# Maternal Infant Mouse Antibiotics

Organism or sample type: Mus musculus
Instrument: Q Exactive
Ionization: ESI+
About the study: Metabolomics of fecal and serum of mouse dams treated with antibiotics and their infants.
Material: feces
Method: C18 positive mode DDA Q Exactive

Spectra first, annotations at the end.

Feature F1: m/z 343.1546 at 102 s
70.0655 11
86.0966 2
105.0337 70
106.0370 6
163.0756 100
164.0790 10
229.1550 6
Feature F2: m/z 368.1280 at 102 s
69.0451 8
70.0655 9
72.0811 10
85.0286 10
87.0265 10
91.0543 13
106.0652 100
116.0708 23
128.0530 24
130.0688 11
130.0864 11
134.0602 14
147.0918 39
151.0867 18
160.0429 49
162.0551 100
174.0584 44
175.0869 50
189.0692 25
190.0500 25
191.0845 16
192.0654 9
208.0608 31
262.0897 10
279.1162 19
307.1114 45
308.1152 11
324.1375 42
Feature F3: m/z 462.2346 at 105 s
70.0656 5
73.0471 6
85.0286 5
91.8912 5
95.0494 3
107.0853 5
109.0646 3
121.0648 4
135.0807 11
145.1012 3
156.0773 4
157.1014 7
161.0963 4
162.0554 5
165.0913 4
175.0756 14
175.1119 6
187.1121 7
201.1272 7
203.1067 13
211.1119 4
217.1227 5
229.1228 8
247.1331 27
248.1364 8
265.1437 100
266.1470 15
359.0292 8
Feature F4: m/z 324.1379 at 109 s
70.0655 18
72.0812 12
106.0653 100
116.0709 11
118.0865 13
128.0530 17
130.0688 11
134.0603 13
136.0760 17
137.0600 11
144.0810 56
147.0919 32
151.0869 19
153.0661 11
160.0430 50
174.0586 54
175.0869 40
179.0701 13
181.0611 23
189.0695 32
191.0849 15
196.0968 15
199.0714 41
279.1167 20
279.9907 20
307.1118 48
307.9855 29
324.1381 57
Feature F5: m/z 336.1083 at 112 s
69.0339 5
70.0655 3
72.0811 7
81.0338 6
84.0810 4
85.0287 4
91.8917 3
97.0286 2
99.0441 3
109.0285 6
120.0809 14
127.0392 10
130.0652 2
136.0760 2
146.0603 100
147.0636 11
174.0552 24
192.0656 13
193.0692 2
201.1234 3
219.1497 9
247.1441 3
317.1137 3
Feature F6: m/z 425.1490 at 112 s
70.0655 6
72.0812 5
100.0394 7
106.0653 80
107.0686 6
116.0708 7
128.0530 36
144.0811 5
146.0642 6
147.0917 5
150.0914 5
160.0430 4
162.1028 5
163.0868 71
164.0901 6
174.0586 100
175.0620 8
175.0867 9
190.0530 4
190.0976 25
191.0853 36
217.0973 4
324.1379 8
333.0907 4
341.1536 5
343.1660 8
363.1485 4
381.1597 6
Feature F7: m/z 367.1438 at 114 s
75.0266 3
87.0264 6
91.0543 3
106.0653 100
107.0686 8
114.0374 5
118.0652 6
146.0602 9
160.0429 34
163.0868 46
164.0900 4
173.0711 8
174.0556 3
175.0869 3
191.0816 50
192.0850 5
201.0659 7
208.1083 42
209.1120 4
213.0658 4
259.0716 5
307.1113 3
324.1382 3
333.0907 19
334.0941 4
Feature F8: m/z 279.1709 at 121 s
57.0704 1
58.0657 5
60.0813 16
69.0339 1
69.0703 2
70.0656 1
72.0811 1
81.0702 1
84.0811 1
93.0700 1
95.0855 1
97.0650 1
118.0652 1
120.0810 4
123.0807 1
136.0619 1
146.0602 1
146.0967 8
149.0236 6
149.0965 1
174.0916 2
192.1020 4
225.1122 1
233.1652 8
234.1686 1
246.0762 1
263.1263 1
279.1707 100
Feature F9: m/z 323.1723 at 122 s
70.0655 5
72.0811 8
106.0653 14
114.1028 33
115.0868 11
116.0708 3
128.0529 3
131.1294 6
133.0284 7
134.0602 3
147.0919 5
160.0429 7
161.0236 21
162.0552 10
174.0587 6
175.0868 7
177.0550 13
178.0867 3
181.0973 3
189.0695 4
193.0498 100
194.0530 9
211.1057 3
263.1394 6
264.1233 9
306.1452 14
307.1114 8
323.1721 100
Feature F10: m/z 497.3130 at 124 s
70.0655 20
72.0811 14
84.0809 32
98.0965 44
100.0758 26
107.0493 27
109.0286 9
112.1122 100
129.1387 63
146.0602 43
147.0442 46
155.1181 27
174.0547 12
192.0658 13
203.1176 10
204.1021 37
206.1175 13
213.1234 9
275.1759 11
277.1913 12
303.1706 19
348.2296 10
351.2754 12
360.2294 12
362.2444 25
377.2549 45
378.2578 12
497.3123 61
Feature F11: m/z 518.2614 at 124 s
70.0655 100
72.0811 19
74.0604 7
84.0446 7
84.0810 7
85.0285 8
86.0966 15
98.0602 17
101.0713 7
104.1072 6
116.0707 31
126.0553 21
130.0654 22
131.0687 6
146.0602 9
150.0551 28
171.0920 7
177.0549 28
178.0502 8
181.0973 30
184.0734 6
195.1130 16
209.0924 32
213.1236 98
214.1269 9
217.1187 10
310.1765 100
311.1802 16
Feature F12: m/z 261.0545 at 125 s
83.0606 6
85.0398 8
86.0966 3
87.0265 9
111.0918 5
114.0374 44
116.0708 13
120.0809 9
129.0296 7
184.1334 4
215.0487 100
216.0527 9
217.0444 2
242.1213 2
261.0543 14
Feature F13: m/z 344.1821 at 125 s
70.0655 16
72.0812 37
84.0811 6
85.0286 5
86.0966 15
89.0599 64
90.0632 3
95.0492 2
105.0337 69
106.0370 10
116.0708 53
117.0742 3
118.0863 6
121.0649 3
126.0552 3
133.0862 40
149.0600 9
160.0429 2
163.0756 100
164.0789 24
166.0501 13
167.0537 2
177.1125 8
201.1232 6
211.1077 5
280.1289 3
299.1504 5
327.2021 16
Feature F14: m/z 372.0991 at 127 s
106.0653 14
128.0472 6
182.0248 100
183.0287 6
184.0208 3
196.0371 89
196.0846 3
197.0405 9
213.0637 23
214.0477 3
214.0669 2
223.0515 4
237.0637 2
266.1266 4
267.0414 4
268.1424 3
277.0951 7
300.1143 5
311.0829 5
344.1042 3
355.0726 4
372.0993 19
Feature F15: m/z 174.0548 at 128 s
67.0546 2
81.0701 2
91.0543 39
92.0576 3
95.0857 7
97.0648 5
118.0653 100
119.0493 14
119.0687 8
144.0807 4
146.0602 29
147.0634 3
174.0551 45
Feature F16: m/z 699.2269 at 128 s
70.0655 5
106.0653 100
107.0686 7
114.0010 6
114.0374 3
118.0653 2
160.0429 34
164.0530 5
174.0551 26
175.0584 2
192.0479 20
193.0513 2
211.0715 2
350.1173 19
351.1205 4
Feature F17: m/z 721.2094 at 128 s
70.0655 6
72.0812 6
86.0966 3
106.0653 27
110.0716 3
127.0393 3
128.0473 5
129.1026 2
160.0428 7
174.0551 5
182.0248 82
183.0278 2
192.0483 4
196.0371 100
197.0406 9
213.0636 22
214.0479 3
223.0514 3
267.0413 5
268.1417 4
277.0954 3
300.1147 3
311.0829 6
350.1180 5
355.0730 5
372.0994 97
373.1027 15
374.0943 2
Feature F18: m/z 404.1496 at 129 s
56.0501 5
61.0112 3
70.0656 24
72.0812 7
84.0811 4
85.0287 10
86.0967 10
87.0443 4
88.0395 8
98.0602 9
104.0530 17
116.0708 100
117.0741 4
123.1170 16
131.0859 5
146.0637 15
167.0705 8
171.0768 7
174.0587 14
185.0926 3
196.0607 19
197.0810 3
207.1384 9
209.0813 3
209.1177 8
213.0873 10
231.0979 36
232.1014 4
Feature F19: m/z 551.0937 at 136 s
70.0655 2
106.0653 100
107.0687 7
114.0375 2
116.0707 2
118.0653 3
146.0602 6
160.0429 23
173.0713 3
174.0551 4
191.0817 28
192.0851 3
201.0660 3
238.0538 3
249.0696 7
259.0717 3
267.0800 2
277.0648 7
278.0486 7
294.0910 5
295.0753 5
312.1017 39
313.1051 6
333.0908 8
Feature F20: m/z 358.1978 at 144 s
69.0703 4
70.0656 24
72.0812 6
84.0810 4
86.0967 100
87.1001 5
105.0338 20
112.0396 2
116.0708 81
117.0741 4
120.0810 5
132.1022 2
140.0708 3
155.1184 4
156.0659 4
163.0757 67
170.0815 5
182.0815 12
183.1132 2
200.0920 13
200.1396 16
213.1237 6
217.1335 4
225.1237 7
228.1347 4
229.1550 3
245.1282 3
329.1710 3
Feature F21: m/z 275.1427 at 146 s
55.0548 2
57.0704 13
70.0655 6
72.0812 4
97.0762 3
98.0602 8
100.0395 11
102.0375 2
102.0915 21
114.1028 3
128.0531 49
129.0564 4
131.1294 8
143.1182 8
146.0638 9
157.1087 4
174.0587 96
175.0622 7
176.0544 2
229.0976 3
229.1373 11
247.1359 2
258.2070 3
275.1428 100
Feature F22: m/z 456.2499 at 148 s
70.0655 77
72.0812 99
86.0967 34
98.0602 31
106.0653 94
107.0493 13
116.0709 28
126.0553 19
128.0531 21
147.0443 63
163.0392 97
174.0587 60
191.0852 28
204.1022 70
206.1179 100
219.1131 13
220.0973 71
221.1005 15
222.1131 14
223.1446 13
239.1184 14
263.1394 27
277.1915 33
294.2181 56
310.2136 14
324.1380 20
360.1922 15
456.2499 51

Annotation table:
F1 (343.1546): Unassigned.
F2 (368.1280): Ion C16H22N3O5S+, likely [M+H]+ of C16H21N3O5S; structure open. Class: Carboxylic acids and derivatives.
Possible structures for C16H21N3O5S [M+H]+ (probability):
CC1(C)SC(C(NC(=O)C(N)c2ccccc2)C(=O)O)NC1C(=O)O: 0.48
other: 0.52
Assigned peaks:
69.0451: C3H5N2+
70.0655: C4H8N+
72.0811: C4H10N+
85.0286: C4H5O2+
87.0265: C4H7S+
91.0543: C7H7+
106.0652: C7H8N+
116.0708: C5H10NO2+
128.0530: C6H10NS+
130.0688: C6H12NS+
130.0864: C6H12NO2+
134.0602: C8H8NO+
147.0918: C9H11N2+
151.0867: C8H11N2O+
160.0429: C6H10NO2S+
162.0551: C9H8NO2+
174.0584: C7H12NO2S+
175.0869: C10H11N2O+
189.0692: C7H13N2O2S+
190.0500: C10H8NO3+
191.0845: C7H15N2O2S+
192.0654: C10H10NO3+
208.0608: C10H10NO4+
262.0897: C14H16NO2S+
279.1162: C14H19N2O2S+ loss of C2H3NO3
307.1114: C15H19N2O3S+ loss of CH3NO2
324.1375: C15H22N3O3S+ loss of CO2
F3 (462.2346): Ion C21H36NO10+, likely [M+NH4]+ of C21H32O10; structure open. Class: Prenol lipids.
Possible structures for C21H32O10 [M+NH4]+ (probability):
dihydrophaseic acid 4-O-glucoside, CC(C=CC1(O)C2(C)COC1(C)CC(OC1OC(CO)C(O)C(O)C1O)C2)=CC(=O)O: 0.27
CC1C2(OC3OC(CO)C(O)C(O)C3O)CC34CC(=O)OC3(CC(O)C4C)C1(C)CO2: 0.05
other: 0.68
Assigned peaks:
85.0286: C4H5O2+
107.0853: C8H11+
121.0648: C8H9O+
135.0807: C9H11O+
157.1014: C12H13+
161.0963: C11H13O+
162.0554: C9H8NO2+
175.0756: C11H11O2+
175.1119: C12H15O+
187.1121: C13H15O+
201.1272: C14H17O+
203.1067: C13H15O2+
211.1119: C15H15O+
217.1227: C14H17O2+
229.1228: C15H17O2+
247.1331: C15H19O3+
265.1437: C15H21O4+
F4 (324.1379): Ion formula C15H22N3O3S+; adduct and structure open. Class: Carboxylic acids and derivatives.
Assigned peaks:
70.0655: C4H8N+
72.0812: C4H10N+
106.0653: C7H8N+
116.0709: C5H10NO2+
118.0865: C5H12NO2+
128.0530: C6H10NS+
130.0688: C6H12NS+
134.0603: C8H8NO+
136.0760: C8H10NO+
137.0600: C8H9O2+
144.0810: C10H10N+
147.0919: C9H11N2+
151.0869: C8H11N2O+
153.0661: C7H9N2O2+
160.0430: C6H10NO2S+
174.0586: C7H12NO2S+
175.0869: C10H11N2O+
179.0701: C10H11O3+
181.0611: C8H9N2O3+
189.0695: C7H13N2O2S+
191.0849: C7H15N2O2S+
196.0968: C10H14NO3+
279.1167: C14H19N2O2S+ loss of CH3NO
307.1118: C15H19N2O3S+ loss of NH3
324.1381: C15H22N3O3S+ (precursor)
F5 (336.1083): Ion formula C16H18NO7+; adduct and structure open.
Possible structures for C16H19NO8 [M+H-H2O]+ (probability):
2-oxindole-3-acetyl-glucose, O=C(CC1C(=O)Nc2ccccc21)OC1OC(CO)C(O)C(O)C1O: 0.08
O=C(CC1C(=O)Nc2ccccc21)OCC1OC(O)C(O)C(O)C1O (in silico): 0.05
other: 0.87
Assigned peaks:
69.0339: C4H5O+
72.0811: C4H10N+
81.0338: C5H5O+
84.0810: C5H10N+
109.0285: C6H5O2+
120.0809: C8H10N+
127.0392: C6H7O3+
146.0603: C9H8NO+
174.0552: C10H8NO2+
192.0656: C10H10NO3+
F6 (425.1490): Ion C18H25N4O6S+, likely [M+H]+ of C18H24N4O6S; structure open.
Assigned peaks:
70.0655: C4H8N+
72.0812: C4H10N+
100.0394: C4H6NO2+
106.0653: C7H8N+
116.0708: C5H10NO2+
128.0530: C6H10NS+
144.0811: C10H10N+
146.0642: C6H12NOS+
147.0917: C9H11N2+
150.0914: C9H12NO+
162.1028: C9H12N3+
163.0868: C9H11N2O+
174.0586: C7H12NO2S+
175.0867: C10H11N2O+
190.0530: C7H12NO3S+
190.0976: C10H12N3O+
324.1379: C15H22N3O3S+
341.1536: C16H25N2O4S+ loss of C2N2O2
381.1597: C17H25N4O4S+ loss of CO2
F7 (367.1438): Ion C16H23N4O4S+, likely [M+H]+ of C16H22N4O4S; structure open.
Assigned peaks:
87.0264: C4H7S+
106.0653: C7H8N+
114.0374: C5H8NS+
118.0652: C8H8N+
146.0602: C9H8NO+
160.0429: C6H10NO2S+
163.0868: C9H11N2O+
173.0711: C10H9N2O+
191.0816: C10H11N2O2+
208.1083: C10H14N3O2+
259.0716: C13H11N2O4+
F8 (279.1709): Best ion formula, uncertain: C15H23N2O3+. (p = 0.82).
Assigned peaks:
57.0704: C4H9+
58.0657: C3H8N+
60.0813: C3H10N+
69.0339: C4H5O+
69.0703: C5H9+
70.0656: C4H8N+
72.0811: C4H10N+
81.0702: C6H9+
84.0811: C5H10N+
93.0700: C7H9+
95.0855: C7H11+
97.0650: C6H9O+
118.0652: C8H8N+
120.0810: C8H10N+
123.0807: C8H11O+
146.0602: C9H8NO+
146.0967: C10H12N+
149.0236: C8H5O3+
149.0965: C10H13O+
174.0916: C11H12NO+
192.1020: C11H14NO2+ loss of C4H9NO
233.1652: C14H21N2O+ loss of CH2O2
279.1707: C15H23N2O3+ (precursor)
F9 (323.1723): Ion C15H23N4O4+, likely [M+H]+ of C15H22N4O4; structure open. Class: Cinnamic acids and derivatives.
Assigned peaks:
70.0655: C4H8N+
72.0811: C4H10N+
106.0653: C7H8N+
114.1028: C5H12N3+
115.0868: C5H11N2O+
131.1294: C5H15N4+
133.0284: C8H5O2+
147.0919: C9H11N2+
161.0236: C9H5O3+
162.0552: C9H8NO2+
175.0868: C10H11N2O+
177.0550: C10H9O3+
193.0498: C10H9O4+
263.1394: C14H19N2O3+ loss of CH4N2O
264.1233: C14H18NO4+ loss of CH5N3
306.1452: C15H20N3O4+ loss of NH3
323.1721: C15H23N4O4+ (precursor)
F10 (497.3130): Ion C28H41N4O4+, likely [M+H]+ of C28H40N4O4; structure open.
Possible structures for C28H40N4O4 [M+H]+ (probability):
O=C1CC(c2ccc(O)cc2)NCCCNCCCCN(C(=O)CCc2ccc(O)cc2)CCCN1 (in silico): 0.20
other: 0.80
Assigned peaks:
70.0655: C4H8N+
72.0811: C4H10N+
84.0809: C5H10N+
98.0965: C6H12N+
100.0758: C5H10NO+
107.0493: C7H7O+
109.0286: C6H5O2+
112.1122: C7H14N+
129.1387: C7H17N2+
146.0602: C9H8NO+
147.0442: C9H7O2+
155.1181: C8H15N2O+
174.0547: C10H8NO2+
192.0658: C10H10NO3+
203.1176: C12H15N2O+
204.1021: C12H14NO2+
206.1175: C12H16NO2+
213.1234: C10H17N2O3+
275.1759: C16H23N2O2+
277.1913: C16H25N2O2+
303.1706: C17H23N2O3+
348.2296: C19H30N3O3+
351.2754: C19H35N4O2+
360.2294: C20H30N3O3+
362.2444: C20H32N3O3+
377.2549: C20H33N4O3+
497.3123: C28H41N4O4+ (precursor)
F11 (518.2614): Ion C25H36N5O7+, likely [M+H]+ of C25H35N5O7; structure open.
Assigned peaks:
70.0655: C4H8N+
72.0811: C4H10N+
74.0604: C3H8NO+
84.0446: C4H6NO+
84.0810: C5H10N+
85.0285: C4H5O2+
86.0966: C5H12N+
98.0602: C5H8NO+
101.0713: C4H9N2O+
104.1072: C5H14NO+
116.0707: C5H10NO2+
126.0553: C6H8NO2+
130.0654: C9H8N+
146.0602: C9H8NO+
150.0551: C8H8NO2+
171.0920: C11H11N2+
177.0549: C10H9O3+
178.0502: C9H8NO3+
181.0973: C9H13N2O2+
195.1130: C10H15N2O2+
209.0924: C10H13N2O3+
213.1236: C10H17N2O3+
217.1187: C9H17N2O4+
310.1765: C15H24N3O4+
F12 (261.0545): Ion C9H13N2O5S+, likely [M+H]+ of C9H12N2O5S; structure open. Class: Carboxylic acids and derivatives. (p = 0.98).
Possible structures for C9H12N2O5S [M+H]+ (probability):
CC1(C)SC2C(C(=O)O)NC(=O)N2C1C(=O)O: 0.34
other: 0.66
Assigned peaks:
83.0606: C4H7N2+
85.0398: C3H5N2O+
87.0265: C4H7S+
111.0918: C6H11N2+
114.0374: C5H8NS+
116.0708: C5H10NO2+
120.0809: C8H10N+
129.0296: C4H5N2O3+
215.0487: C8H11N2O3S+ loss of CH2O2
261.0543: C9H13N2O5S+ (precursor)
F13 (344.1821): Ion C15H26N3O6+, likely [M+H]+ of C15H25N3O6; structure open. (p = 0.98).
Possible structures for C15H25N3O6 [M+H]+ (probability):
Glu-Val-Pro, CC(C)C(NC(=O)C(N)CCC(=O)O)C(=O)N1CCCC1C(=O)O: 0.13
other: 0.87
Assigned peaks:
70.0655: C4H8N+
72.0812: C4H10N+
84.0811: C5H10N+
85.0286: C4H5O2+
86.0966: C5H12N+
89.0599: C4H9O2+
105.0337: C7H5O+
116.0708: C5H10NO2+
118.0863: C5H12NO2+
133.0862: C6H13O3+
149.0600: C9H9O2+
163.0756: C10H11O2+
166.0501: C8H8NO3+
177.1125: C8H17O4+
201.1232: C9H17N2O3+
211.1077: C10H15N2O3+
F14 (372.0991): C16H19N3O4S, seen as [M+Na]+. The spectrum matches Ampicillin, CC1(C)SC2C(NC(=O)C(N)c3ccccc3)C(=O)N2C1C(=O)O (MSI level 2). Isomers are not excluded. Belongs to Organoheterocyclic compounds > Lactams. May be an in-source fragment of F17.
Assigned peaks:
106.0653: C7H8N+ (piece *C(N)c1ccccc1)
128.0472: C7H7NNa+
196.0371: C10H7NNaO2+
196.0846: C10H11N3Na+
213.0637: C10H10N2NaO2+
214.0477: C10H9NNaO3+
237.0637: C12H10N2NaO2+
266.1266: C14H17N3NaO+
267.0414: C9H12N2NaO4S+
268.1424: C14H19N3NaO+
277.0951: C15H14N2NaO2+ loss of CH5NO2S
300.1143: C14H19N3NaOS+ loss of C2O3
311.0829: C15H16N2NaO2S+ loss of CH3NO2
344.1042: C15H19N3NaO3S+ loss of CO
355.0726: C16H16N2NaO4S+ loss of NH3
372.0993: C16H19N3NaO4S+ (precursor)
F15 (174.0548): Ion formula C10H8NO2+; adduct and structure open. (p = 1.00).
Possible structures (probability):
5-hydroxyindole-3-acetic acid, O=C(O)Cc1c[nH]c2ccc(O)cc12 as [M+H-H2O]+: 0.09
4-benzylidene-1,3-oxazol-5-one, O=C1OC=NC1=Cc1ccccc1 as [M+H]+: 0.04
other: 0.87
Assigned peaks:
91.0543: C7H7+ loss of C3HNO2
118.0653: C8H8N+ loss of C2O2
119.0493: C8H7O+ loss of C2HNO
146.0602: C9H8NO+ loss of CO
174.0551: C10H8NO2+ (precursor)
F16 (699.2269): Ion formula C32H39N6O8S2+; adduct and structure open. Class: Lactams. (p = 1.00).
Possible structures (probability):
Ampicillin, CC1(C)SC2C(NC(=O)C(N)c3ccccc3)C(=O)N2C1C(=O)O as [2M+H]+: 0.30
CC1(C)SC(C(NC(=O)C(N)c2ccccc2)C(=O)NC(C(=O)NC2C(=O)N3C2SC(C)(C)C3C(=O)O)c2ccccc2)NC1C(=O)O as [M+H]+: 0.12
other: 0.58
Assigned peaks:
70.0655: C4H8N+
106.0653: C7H8N+
114.0010: C4H4NOS+
160.0429: C6H10NO2S+
164.0530: C9H10NS+
174.0551: C10H8NO2+
192.0479: C10H10NOS+
F17 (721.2094): Ion formula C32H38N6NaO8S2+; adduct and structure open. Class: Lactams. (p = 0.96).
Assigned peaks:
70.0655: C4H8N+
72.0812: C4H10N+
106.0653: C7H8N+
128.0473: C7H7NNa+
160.0428: C6H10NO2S+
174.0551: C10H8NO2+
196.0371: C10H7NNaO2+
213.0636: C10H10N2NaO2+
F18 (404.1496): Ion C16H26N3O7S+, likely [M+H]+ of C16H25N3O7S; structure open. (p = 0.96).
Possible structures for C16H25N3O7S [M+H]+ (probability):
CSCCC(NC(C)=O)C(=O)NC(CC(=O)O)C(=O)N1CCCC1C(=O)O (in silico): 0.22
other: 0.78
Assigned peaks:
56.0501: C3H6N+
70.0656: C4H8N+
72.0812: C4H10N+
85.0287: C4H5O2+
86.0967: C5H12N+
87.0443: C4H7O2+
88.0395: C3H6NO2+
98.0602: C5H8NO+
104.0530: C4H10NS+
116.0708: C5H10NO2+
123.1170: C9H15+
131.0859: C10H11+
146.0637: C6H12NOS+
167.0705: C9H11O3+
171.0768: C7H11N2O3+
174.0587: C7H12NO2S+
196.0607: C9H10NO4+
207.1384: C13H19O2+
209.1177: C12H17O3+
213.0873: C9H13N2O4+
231.0979: C9H15N2O5+
F19 (551.0937): Unknown.
F20 (358.1978): Ion C16H28N3O6+, likely [M+H]+ of C16H27N3O6; structure open. Class: Carboxylic acids and derivatives. (p = 0.98).
Assigned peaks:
70.0656: C4H8N+
72.0812: C4H10N+
84.0810: C5H10N+
86.0967: C5H12N+
105.0338: C7H5O+
116.0708: C5H10NO2+
120.0810: C8H10N+
155.1184: C8H15N2O+
163.0757: C10H11O2+
170.0815: C8H12NO3+
182.0815: C9H12NO3+
200.0920: C9H14NO4+
200.1396: C9H18N3O2+
213.1237: C10H17N2O3+
217.1335: C13H17N2O+
225.1237: C11H17N2O3+
228.1347: C10H18N3O3+
F21 (275.1427): Best ion formula, uncertain: C12H23N2O3S+.
Assigned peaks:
57.0704: C4H9+
70.0655: C4H8N+
98.0602: C5H8NO+
100.0395: C4H6NO2+
102.0915: C5H12NO+
128.0531: C6H10NS+
143.1182: C7H15N2O+
146.0638: C6H12NOS+
174.0587: C7H12NO2S+
229.1373: C11H21N2OS+ loss of CH2O2
275.1428: C12H23N2O3S+ (precursor)
F22 (456.2499): Ion C25H34N3O5+, likely [M+H]+ of C25H33N3O5; structure open.
Possible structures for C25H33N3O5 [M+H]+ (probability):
O=C(C=Cc1ccc(O)c(O)c1)NCCCNCCCCNC(=O)CCc1ccc(O)cc1 (in silico): 0.06
O=C(C=Cc1ccc(O)c(O)c1)NCCCCNCCCNC(=O)CCc1ccc(O)cc1 (in silico): 0.05
NCCCCN(CCCNC(=O)CCc1ccc(O)cc1)C(=O)C=Cc1ccc(O)c(O)c1 (in silico): 0.04
other: 0.85
Assigned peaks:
70.0655: C4H8N+
72.0812: C4H10N+
86.0967: C5H12N+
98.0602: C5H8NO+
106.0653: C7H8N+
107.0493: C7H7O+
116.0709: C5H10NO2+
126.0553: C6H8NO2+
147.0443: C9H7O2+
163.0392: C9H7O3+
191.0852: C15H11+
204.1022: C12H14NO2+
206.1179: C12H16NO2+
219.1131: C12H15N2O2+
220.0973: C12H14NO3+
222.1131: C12H16NO3+
223.1446: C12H19N2O2+
239.1184: C15H15N2O+
263.1394: C14H19N2O3+
277.1915: C16H25N2O2+
294.2181: C16H28N3O2+
310.2136: C16H28N3O3+
324.1380: C23H18NO+
360.1922: C19H26N3O4+ loss of C6H8O
456.2499: C25H34N3O5+ (precursor)
